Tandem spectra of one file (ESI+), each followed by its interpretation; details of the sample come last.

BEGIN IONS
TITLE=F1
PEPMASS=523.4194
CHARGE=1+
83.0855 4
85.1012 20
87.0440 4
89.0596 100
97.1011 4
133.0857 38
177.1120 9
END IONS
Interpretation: The ion is C28H59O8+. It comes off at 384 s.

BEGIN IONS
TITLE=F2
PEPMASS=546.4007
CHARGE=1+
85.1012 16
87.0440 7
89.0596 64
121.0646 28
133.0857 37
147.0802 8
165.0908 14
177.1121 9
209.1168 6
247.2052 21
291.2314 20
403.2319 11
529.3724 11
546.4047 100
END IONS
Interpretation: Fragments: 529.3724 C29H53O8+, 291.2314 C19H31O2+, 247.2052 C17H27O+, 165.0908 C10H13O2+, 121.0646 C8H9O+, 85.1012 C6H13+. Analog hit: Nonoxynol-9 | CCCCCCCCCc1ccc(OCCOCCOCCOCCOCCOCCOCCOCCOCCO)cc1 | [M+NH4]+ | delta -88.0524 | -C4H8O2. So [M+NH4]+ of C29H52O8. The formula is firmer than the structure. It comes off at 383 s.

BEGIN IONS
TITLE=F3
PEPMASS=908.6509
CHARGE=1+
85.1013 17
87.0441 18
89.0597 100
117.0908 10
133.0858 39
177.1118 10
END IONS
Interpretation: Main product ions: 133.0858 C6H13O3+, 89.0597 C4H9O2+, 87.0441 C4H7O2+, 85.1013 C6H13+. Ion C44H94NO17+, likely [M+NH4]+ of C44H90O17; structure open. It comes off at 385 s.
Structure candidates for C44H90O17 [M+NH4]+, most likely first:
CCCCCCCCCCCCOCCOCCOCCOCCOCCOCCOCCOCCOCCOCCOCCOCCOCCOCCOCCOCCO, p=0.30
none of these, p=0.70

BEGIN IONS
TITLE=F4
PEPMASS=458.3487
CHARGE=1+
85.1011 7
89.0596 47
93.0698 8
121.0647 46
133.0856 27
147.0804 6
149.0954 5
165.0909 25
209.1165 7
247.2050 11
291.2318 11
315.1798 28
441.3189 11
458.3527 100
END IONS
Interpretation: Fragments: 315.1798 C16H27O6+, 247.2050 C17H27O+, 165.0909 C10H13O2+, 121.0647 C8H9O+. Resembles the [M+NH4]+ spectrum of MG 18:3 (m/z 370.2952); the precursor differs by +C4H8O2. So [M+NH4]+ of C25H44O6. The scaffold is a hypothesis. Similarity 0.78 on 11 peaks. It comes off at 388 s.

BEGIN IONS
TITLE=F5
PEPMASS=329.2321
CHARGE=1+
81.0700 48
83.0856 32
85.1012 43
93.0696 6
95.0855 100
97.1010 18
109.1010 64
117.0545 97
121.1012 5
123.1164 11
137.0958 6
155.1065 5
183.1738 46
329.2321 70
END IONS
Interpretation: Peaks explained: 117.0545 C5H9O3+, 109.1010 C8H13+, 95.0855 C7H11+, 81.0700 C6H9+. Ion formula probably C18H33O5+. It comes off at 373 s.

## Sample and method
Source given for the study: Homo sapiens
MS platform: Q Exactive
Study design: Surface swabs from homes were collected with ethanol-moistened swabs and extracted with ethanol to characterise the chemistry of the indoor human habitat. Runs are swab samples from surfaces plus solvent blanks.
Material: surface swab
Setting: house
Extract: ethanol
Title: Homechem LCMS data
Accession: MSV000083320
